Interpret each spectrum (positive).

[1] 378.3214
pk 73.0647 100 (C4H9O+)
pk 55.0541 7 (C4H7+)
pk 132.0799 3
pk 145.1222 3
ID: Composition C20H44NO5+; not identified further. RT = 1076 s.
Ranked candidates: 1,6,11,16,21-pentaoxacyclopentacosane, C1CCOCCCCOCCCCOCCCCOCCCCOC1 as [M+NH4]+ (49%); 4-[4-[4-[4-(4-aminobutoxy)butoxy]butoxy]butoxy]butan-1-ol, NCCCCOCCCCOCCCCOCCCCOCCCCO as [M+H]+ (6%); none of these (45%)

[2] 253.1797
pk 197.1174 100 (C11H17O3+ loss of C4H8)
pk 141.0547 61 (C7H9O3+)
pk 179.1067 22 (C11H15O2+ loss of C4H10O)
pk 208.0970 20
pk 175.0506 13
pk 211.1490 8
pk 238.0998 6
pk 211.1122 6
pk 123.0440 6 (C7H7O2+)
pk 97.0280 6 (C5H5O2+)
ID: Ion C15H25O3+, likely [M+H]+ of C15H24O3; structure open. RT = 1036 s

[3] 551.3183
pk 551.3199 100 (C28H48NaO9+ precursor)
pk 321.2036 71 (C17H30NaO4+)
pk 519.2925 48 (C27H44NaO8+ loss of CH4O)
pk 425.2148 42 (C20H34NaO8+)
pk 461.2875 41 (C25H42NaO6+ loss of C3H6O3)
pk 335.1825 29 (C17H28NaO5+)
pk 429.2612 16 (C24H38NaO5+)
pk 303.1932 14 (C17H28NaO3+)
pk 253.1049 11 (C11H18NaO5+)
pk 407.2036 10 (C20H32NaO7+)
ID: Ion C28H48NaO9+, likely [M+Na]+ of C28H48O9; structure open. RT = 1091 s

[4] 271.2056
pk 271.2062 100 (C19H27O+ precursor)
pk 173.1324 54 (C13H17+ loss of C6H10O)
pk 201.1273 29 (C14H17O+ loss of C5H10)
pk 211.1483 26 (C16H19+ loss of C3H8O)
pk 254.1125 26
pk 253.1951 21 (C19H25+ loss of H2O)
pk 159.1168 19 (C12H15+)
pk 159.0803 14 (C11H11O+)
pk 229.1947 13 (C17H25+ loss of C2H2O)
pk 187.1480 11 (C14H19+ loss of C5H8O)
ID: Composition C19H27O+; not identified further. RT = 1055 s

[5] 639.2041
pk 639.2043 100 (C31H36NaO13+ precursor)
pk 539.1523 44 (C26H28NaO11+)
pk 257.0782 16 (C13H14NaO4+)
pk 351.1445 14 (C18H23O7+)
pk 305.0632 13 (C13H14NaO7+)
pk 567.2202 11
pk 335.1494 11 (C18H23O6+)
pk 217.0857 11 (C13H13O3+)
pk 540.1522 10
pk 373.1249 10 (C18H22NaO7+)
ID: Ion C31H36NaO13+, likely [M+Na]+ of C31H36O13; structure open. RT = 1106 s

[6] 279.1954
pk 279.1965 100 (C17H27O3+ precursor)
pk 223.1329 6 (C13H19O3+ loss of C4H8)
pk 191.1063 6 (C12H15O2+ loss of C5H12O)
pk 251.1431 5
pk 149.0959 5 (C10H13O+)
pk 223.1098 5
pk 261.1290 4
pk 219.1740 4 (C15H23O+ loss of C2H4O2)
pk 233.1338 4
pk 237.1277 4
ID: Composition C17H27O3+; not identified further. RT = 1065 s

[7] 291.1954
pk 249.1848 100 (C16H25O2+ loss of C2H2O)
pk 291.1965 15 (C18H27O3+ precursor)
pk 250.1881 11
ID: Composition C18H27O3+; not identified further. RT = 1078 s

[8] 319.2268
pk 319.2288 100 (C20H31O3+ precursor)
pk 255.2109 40 (C19H27+ loss of CH2O2 + H2O)
pk 273.2214 33 (C19H29O+ loss of CH2O2)
pk 191.1431 19 (C13H19O+)
pk 165.1275 17 (C11H17O+)
pk 301.2167 13 (C20H29O2+ loss of H2O)
pk 149.0962 12
pk 217.1587 10
pk 147.1169 10 (C11H15+)
pk 109.1011 8 (C8H13+)
ID: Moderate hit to Steviol, C=C1CC23CCC4C(C)(C(=O)O)CCCC4(C)C2CCC1(O)C3; C20H30O3 as [M+H]+. The formula is firmer than the structure. RT = 1116 s

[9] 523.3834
pk 57.0333 100 (C3H5O+)
pk 115.0753 63 (C6H11O2+)
pk 59.0490 44 (C3H7O+)
pk 157.1221 35 (C9H17O2+)
pk 99.0800 31 (C6H11O+)
pk 81.0695 30 (C6H9+)
pk 97.0646 21 (C6H9O+)
pk 117.0905 13 (C6H13O2+)
pk 75.0437 11 (C3H7O2+)
pk 69.0697 9 (C5H9+)
ID: Ion C27H55O9+, likely [M+H]+ of C27H54O9; structure open. RT = 1064 s.
Ranked candidates: PPG (9), CC(O)COC(C)COC(C)COC(C)COC(C)COC(C)COC(C)COC(C)COC(C)CO as [M+H-H2O]+ (16%); C=CCOCC(C)OCC(C)OCC(C)OCC(C)OCC(C)OCC(C)OCC(C)OCC(C)O as [M+H]+ (in silico) (14%); C=CCOC(C)COC(C)COC(C)COC(C)COC(C)COC(C)COC(C)COC(C)CO as [M+H]+ (in silico) (3%); none of these (67%)

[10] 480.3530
pk 115.0752 100 (C6H11O2+)
pk 57.0333 80 (C3H5O+)
pk 157.1223 62 (C9H17O2+)
pk 99.0802 36 (C6H11O+)
pk 97.0645 26 (C6H9O+)
pk 81.0696 22 (C6H9+)
pk 59.0488 17 (C3H7O+)
pk 149.0222 14 (C8H5O3+)
pk 75.0434 10 (C3H7O2+)
pk 150.0257 9
ID: Ion C24H50NO8+, likely [M+NH4]+ of C24H46O8; structure open. RT = 1039 s

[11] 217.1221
pk 217.1222 100 (C14H17O2+ precursor)
pk 202.0987 69 (C13H14O2+•)
pk 171.1168 46 (C13H15+ loss of CH2O2)
pk 189.1274 18 (C13H17O+ loss of CO)
pk 156.0933 8 (C12H12+•)
pk 119.0854 7 (C9H11+ loss of C5H6O2)
pk 199.1117 7 (C14H15O+ loss of H2O)
pk 158.1090 6
pk 157.1012 5 (C12H13+ loss of C2H4O2)
pk 173.1324 5 (C13H17+ loss of CO2)
ID: Composition C14H17O2+; not identified further. RT = 1038 s

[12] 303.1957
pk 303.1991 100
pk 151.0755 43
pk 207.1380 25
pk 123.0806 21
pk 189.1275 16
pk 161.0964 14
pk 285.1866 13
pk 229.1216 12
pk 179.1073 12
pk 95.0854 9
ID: No confident match or formula. RT = 1032 s

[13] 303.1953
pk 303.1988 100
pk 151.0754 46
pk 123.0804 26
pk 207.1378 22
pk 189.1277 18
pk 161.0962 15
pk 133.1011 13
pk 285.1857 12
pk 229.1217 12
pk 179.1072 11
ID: Not annotated. RT = 1033 s

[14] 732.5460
pk 59.0490 100 (C3H7O+)
pk 117.0910 55 (C6H13O2+)
pk 175.1331 10 (C9H19O3+)
pk 115.0750 9 (C6H11O2+)
pk 101.0959 8 (C6H13O+)
pk 197.8343 6
pk 203.9019 6
pk 460.5532 6
pk 99.0812 5 (C6H11O+)
pk 224.7721 5
ID: [M+NH4]+ of C36H74O13: PPG (12), CC(O)COC(C)COC(C)COC(C)COC(C)COC(C)COC(C)COC(C)COC(C)COC(C)COC(C)COC(C)CO. Likely class: Organooxygen compounds. RT = 1052 s.
Ranked candidates for C36H74O13 [M+NH4]+: PPG (12), CC(O)COC(C)COC(C)COC(C)COC(C)COC(C)COC(C)COC(C)COC(C)COC(C)COC(C)COC(C)CO (91%); none of these (9%)

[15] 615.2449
pk 571.2549 100 (C32H35N4O6+ loss of CO2)
pk 521.2186 43 (C31H29N4O4+ loss of C2H6O4)
pk 527.2650 33 (C31H35N4O4+ loss of C2O4)
pk 553.2445 26 (C32H33N4O5+ loss of CH2O3)
pk 572.2582 25
pk 495.2393 16 (C30H31N4O3+)
pk 522.2212 10
pk 528.2676 7
pk 554.2466 7
pk 149.0235 6 (C8H5O3+)
ID: Ion C33H35N4O8+, likely [M+H]+ of C33H34N4O8; structure open. RT = 1061 s

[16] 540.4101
pk 57.0333 100 (C3H5O+)
pk 157.1222 86 (C9H17O2+)
pk 115.0751 70 (C6H11O2+)
pk 99.0802 46 (C6H11O+)
pk 59.0489 38 (C3H7O+)
pk 81.0696 22 (C6H9+)
pk 117.0908 20 (C6H13O2+)
pk 97.0644 16 (C6H9O+)
pk 158.1248 6
pk 75.0437 6 (C3H7O2+)
ID: Ion C27H58NO9+, likely [M+NH4]+ of C27H54O9; structure open. RT = 1070 s.
Ranked candidates for C27H54O9 [M+NH4]+: C=CCOCC(C)OCC(C)OCC(C)OCC(C)OCC(C)OCC(C)OCC(C)OCC(C)O (in silico) (19%); C=CCOC(C)COC(C)COC(C)COC(C)COC(C)COC(C)COC(C)COC(C)CO (in silico) (3%); none of these (78%)

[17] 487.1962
pk 149.0234 100 (C8H5O3+)
pk 235.0963 24 (C13H15O4+)
pk 253.1073 19 (C13H17O5+)
pk 217.0861 17 (C13H13O3+)
pk 69.0697 9 (C5H9+)
pk 383.1131 8 (C21H19O7+)
pk 321.1688 8 (C18H25O5+)
pk 167.0338 7 (C8H7O4+)
pk 401.1200 7
pk 444.2645 6
ID: Composition C26H31O9+; not identified further. RT = 1043 s

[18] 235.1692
pk 235.1696 100 (C15H23O2+ precursor)
pk 179.1070 21 (C11H15O2+ (piece *c1cc(C=O)cc(C(C)(C)C)c1O))
pk 57.0698 2 (C4H9+ (piece *C(C)(C)C))
pk 207.1176 1
pk 180.1103 1
pk 219.1384 1
ID: [M+H]+ of C15H22O2: 3,5-Ditert-butyl-4-hydroxybenzaldehyde, CC(C)(C)c1cc(C=O)cc(C(C)(C)C)c1O. RT = 1115 s.
Ranked candidates for C15H22O2 [M+H]+: 3,5-Ditert-butyl-4-hydroxybenzaldehyde, CC(C)(C)c1cc(C=O)cc(C(C)(C)C)c1O (90%); 3,5-Di-tert-butylsalicylaldehyde, CC(C)(C)c1cc(C=O)c(O)c(C(C)(C)C)c1 (5%); none of these (5%)

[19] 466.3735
pk 89.0595 100
pk 133.0859 71
pk 111.1168 19 (C8H15+)
pk 97.1010 14 (C7H13+)
pk 83.0854 13 (C6H11+)
pk 177.1121 13
pk 69.0697 10 (C5H9+)
pk 283.1748 9 (C12H27O7+)
pk 107.0702 7 (C4H11O3+)
pk 332.0116 6
ID: Ion C24H52NO7+, likely [M+NH4]+ of C24H48O7; structure open. RT = 1110 s.
Ranked candidates for C24H48O7 [M+NH4]+: CCCCCCCCCCC=COCCOCCOCCOCCOCCOCCO (in silico) (8%); OCCOCCOCCOCCOCCOCCOC1CCCCCCCCCCC1 (in silico) (5%); none of these (87%)

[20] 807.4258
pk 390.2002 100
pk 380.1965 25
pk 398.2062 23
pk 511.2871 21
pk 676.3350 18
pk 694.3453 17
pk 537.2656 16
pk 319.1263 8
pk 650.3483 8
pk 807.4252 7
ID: No confident match or formula. RT = 1019 s

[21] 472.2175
pk 73.0646 100 (C4H9O+)
pk 163.0392 62 (C9H7O3+)
pk 221.0808 60 (C12H13O4+)
pk 351.1440 50 (C18H23O7+)
pk 145.0859 48 (C7H13O3+)
pk 149.0233 41 (C8H5O3+)
pk 207.0653 26 (C11H11O4+)
pk 87.0439 21 (C4H7O2+)
pk 189.0543 14 (C11H9O3+)
pk 311.1113 11 (C15H19O7+)
ID: Ion C22H34NO10+, likely [M+NH4]+ of C22H30O10; structure open. RT = 1045 s

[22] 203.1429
pk 203.1431 100 (C14H19O+ precursor)
pk 185.1327 26 (C14H17+ loss of H2O)
pk 170.1092 5 (C13H14+•)
pk 157.1013 3 (C12H13+ loss of C2H6O)
pk 133.1012 3 (C10H13+ loss of C4H6O)
pk 161.1326 3 (C12H17+ loss of C2H2O)
pk 119.0855 1 (C9H11+ loss of C5H8O)
pk 161.0966 1 (C11H13O+ loss of C3H6)
pk 159.1170 1
pk 143.0857 1
ID: Composition C14H19O+; not identified further. RT = 1103 s

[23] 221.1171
pk 179.1068 100 (C11H15O2+ loss of C2H2O)
pk 165.0548 89 (C9H9O3+ loss of C4H8)
pk 221.1170 72 (C13H17O3+ precursor)
pk 137.0598 9 (C8H9O2+ loss of C5H8O)
pk 203.1068 8 (C13H15O2+ loss of H2O)
pk 193.1225 7 (C12H17O2+ loss of CO)
pk 161.0963 5 (C11H13O+ loss of C2H4O2)
pk 175.1120 5 (C12H15O+ loss of CH2O2)
pk 57.0697 3
pk 180.1102 3
ID: Composition C13H17O3+; not identified further. RT = 1116 s

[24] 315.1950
pk 187.1115 100 (C13H15O+)
pk 315.1974 35 (C20H27O3+ precursor)
pk 269.1897 12 (C19H25O+ loss of CH2O2)
pk 227.1429 10 (C16H19O+ loss of C4H8O2)
pk 199.1115 10 (C14H15O+)
pk 213.1269 8 (C15H17O+)
pk 147.0802 4 (C10H11O+)
pk 145.0646 3 (C10H9O+)
pk 209.1321 3 (C16H17+)
pk 251.1791 3 (C19H23+ loss of CH2O2 + H2O)
ID: Putatively 1,4a-dimethyl-9-oxo-7-propan-2-yl-3,4,10,10a-tetrahydro-2H-phenanthrene-1-carboxylic acid (C20H26O3, [M+H]+): CC(C)c1ccc2c(c1)C(=O)CC1C(C)(C(=O)O)CCCC21C Stereochemistry is not determined. RT = 1082 s

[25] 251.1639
pk 251.1639 100 (C15H23O3+ precursor)
pk 191.1431 17 (C13H19O+ loss of C2H4O2)
pk 233.1534 11 (C15H21O2+ loss of H2O)
pk 195.1017 5 (C11H15O3+ loss of C4H8)
pk 209.1534 4 (C13H21O2+ loss of C2H2O)
pk 121.1011 4 (C9H13+)
pk 163.1482 3 (C12H19+ loss of C3H4O3)
pk 173.1325 3 (C13H17+ loss of C2H6O3)
pk 135.0804 2 (C9H11O+)
pk 153.0911 2 (C9H13O2+ loss of C6H10O)
ID: Composition C15H23O3+; not identified further. RT = 1053 s

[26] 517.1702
pk 149.0235 100 (C8H5O3+)
pk 163.0391 48 (C9H7O3+)
pk 117.0547 45 (C5H9O3+)
pk 235.0966 26 (C13H15O4+)
pk 415.1373 17 (C22H23O8+)
pk 217.0860 17 (C13H13O3+)
pk 69.0697 10 (C5H9+)
pk 207.0648 8 (C11H11O4+)
pk 193.0498 8 (C10H9O4+)
pk 283.0834 7
ID: Composition C26H29O11+; not identified further. RT = 1024 s

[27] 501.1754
pk 149.0234 100 (C8H5O3+)
pk 341.0659 34 (C18H13O7+)
pk 189.0548 29 (C11H9O3+)
pk 193.0497 14 (C10H9O4+)
pk 385.0921 9 (C20H17O8+)
pk 233.0811 7 (C13H13O4+)
pk 207.0648 4
pk 429.2821 4
pk 359.0767 3
pk 371.2203 3
ID: Composition C26H29O10+; not identified further. RT = 1028 s

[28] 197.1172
pk 141.0547 100 (C7H9O3+ loss of C4H8)
pk 179.1068 81 (C11H15O2+ loss of H2O)
pk 197.1175 54 (C11H17O3+ precursor)
pk 97.0283 29 (C5H5O2+)
pk 123.0441 25 (C7H7O2+ loss of C4H10O)
pk 151.1118 19 (C10H15O+ loss of CH2O2)
pk 99.0439 15 (C5H7O2+ loss of C6H10O)
pk 141.0910 12 (C8H13O2+ loss of C3H4O)
pk 95.0490 9 (C6H7O+)
pk 137.0962 9 (C9H13O+ loss of C2H4O2)
ID: Composition C11H17O3+; not identified further. RT = 1018 s

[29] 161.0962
pk 161.0961 100 (C11H13O+ precursor)
pk 133.1012 15 (C10H13+ loss of CO)
pk 105.0697 11 (C8H9+ loss of C3H4O)
pk 146.0727 5 (C10H10O+•)
pk 91.0541 2 (C7H7+ loss of C4H6O)
pk 133.0650 2 (C9H9O+ loss of C2H4)
pk 131.0856 2 (C10H11+ loss of CH2O)
pk 121.0648 2 (C8H9O+ loss of C3H4)
pk 93.0697 1 (C7H9+ loss of C4H4O)
pk 128.0621 1
ID: Composition C11H13O+; not identified further. RT = 1119 s

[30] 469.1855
pk 149.0235 100 (C8H5O3+)
pk 217.0861 39 (C13H13O3+)
pk 69.0698 12 (C5H9+)
pk 383.1131 9 (C21H19O7+ loss of C5H10O)
pk 235.0965 9 (C13H15O4+)
pk 401.1234 8 (C21H21O8+ loss of C5H8)
pk 167.0340 4
pk 199.0755 3
pk 174.0676 3
pk 253.1068 3
ID: Best ion formula, uncertain: C26H29O8+. RT = 1044 s

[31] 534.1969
pk 149.0234 100 (C8H5O3+)
pk 117.0545 52 (C5H9O3+)
pk 163.0391 41 (C9H7O3+)
pk 69.0333 41 (C4H5O+)
pk 235.0966 37 (C13H15O4+)
pk 415.1389 28 (C22H23O8+)
pk 217.0857 18 (C13H13O3+)
pk 155.0706 17 (C8H11O3+)
pk 283.0803 17 (C13H15O7+)
pk 383.1129 12 (C21H19O7+)
ID: Composition C26H32NO11+; not identified further. RT = 1024 s

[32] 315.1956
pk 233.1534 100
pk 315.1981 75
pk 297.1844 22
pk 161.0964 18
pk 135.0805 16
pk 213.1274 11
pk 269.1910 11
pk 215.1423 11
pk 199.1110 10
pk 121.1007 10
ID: No confident match or formula. RT = 1021 s

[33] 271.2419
pk 271.2421 100 (C20H31+ precursor)
pk 215.1795 16 (C16H23+ loss of C4H8)
pk 201.1638 12 (C15H21+ loss of C5H10)
pk 187.1482 11 (C14H19+ loss of C6H12)
pk 173.1325 10 (C13H17+ loss of C7H14)
pk 147.1169 10 (C11H15+)
pk 109.1011 9 (C8H13+)
pk 95.0854 9 (C7H11+)
pk 135.1169 8 (C10H15+)
pk 121.1011 8 (C9H13+)
ID: Composition C20H31+; not identified further. RT = 1064 s

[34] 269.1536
pk 269.1519 100 (C18H21O2+ precursor)
pk 227.1430 15 (C16H19O+ loss of C2H2O)
pk 85.0282 6 (C4H5O2+)
pk 185.1324 5 (C14H17+ loss of C4H4O2)
pk 209.1324 4 (C16H17+ loss of C2H4O2)
pk 125.0596 3 (C7H9O2+)
pk 211.1102 3
pk 226.1355 3 (C16H18O+•)
pk 169.1013 2 (C13H13+)
pk 183.1164 2 (C14H15+ loss of C4H6O2)
ID: Composition C18H21O2+; not identified further. RT = 1092 s

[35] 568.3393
pk 184.0733 100 (C5H15NO4P+)
pk 104.1068 44 (C5H14NO+)
pk 86.0962 12 (C5H12N+)
pk 124.9995 6 (C2H6O4P+)
ID: LPC 22:6, C30H50NO7P, [M+H]+; lysophosphatidylcholine by its class-specific fragments. RT = 1075 s

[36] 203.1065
pk 203.1069 100 (C13H15O2+ precursor)
pk 161.0963 93 (C11H13O+ loss of C2H2O)
pk 175.1120 15 (C12H15O+ loss of CO)
pk 162.0997 4
pk 157.1015 2
ID: Composition C13H15O2+; not identified further. RT = 1118 s

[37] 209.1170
pk 209.1169 100 (C12H17O3+ precursor)
pk 181.1222 18 (C11H17O2+ loss of CO)
pk 153.0546 12 (C8H9O3+ loss of C4H8)
pk 191.1066 11 (C12H15O2+ loss of H2O)
pk 111.0440 8 (C6H7O2+ loss of C6H10O)
pk 125.0597 7 (C7H9O2+ loss of C5H8O)
pk 163.1117 5 (C11H15O+ loss of CH2O2)
pk 83.0490 3 (C5H7O+)
pk 109.0281 3 (C6H5O2+)
pk 194.1091 3
ID: Composition C12H17O3+; not identified further. RT = 1070 s

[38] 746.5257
pk 131.0701 100 (C6H11O3+)
pk 59.0489 53 (C3H7O+)
pk 103.0752 16 (C5H11O2+)
pk 117.0909 13 (C6H13O2+)
pk 259.9574 3
pk 57.0332 3
pk 127.8991 3
pk 530.9485 3
pk 197.7966 3
pk 298.1329 3
ID: Ion C36H76NO14+, likely [M+NH4]+ of C36H72O14; structure open. RT = 1051 s.
Ranked candidates for C36H72O14 [M+NH4]+: CC(O)COC(C)COC(C)COC(C)COC(C)COC(C)COC(C)COC(C)COC(C)COC(C)COC(C)COCCC(=O)O (16%); none of these (84%)

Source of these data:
Source given for the study: environmental samples
Mass spectrometer: Q Exactive
Study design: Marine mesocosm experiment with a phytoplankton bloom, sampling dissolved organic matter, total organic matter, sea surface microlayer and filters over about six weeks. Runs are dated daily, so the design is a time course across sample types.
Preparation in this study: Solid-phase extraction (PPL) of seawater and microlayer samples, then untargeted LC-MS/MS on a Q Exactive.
Sample: setting: seaspray mesocosm; material: dissolved organic matter; extract: solid-phase extraction (PPL)
Data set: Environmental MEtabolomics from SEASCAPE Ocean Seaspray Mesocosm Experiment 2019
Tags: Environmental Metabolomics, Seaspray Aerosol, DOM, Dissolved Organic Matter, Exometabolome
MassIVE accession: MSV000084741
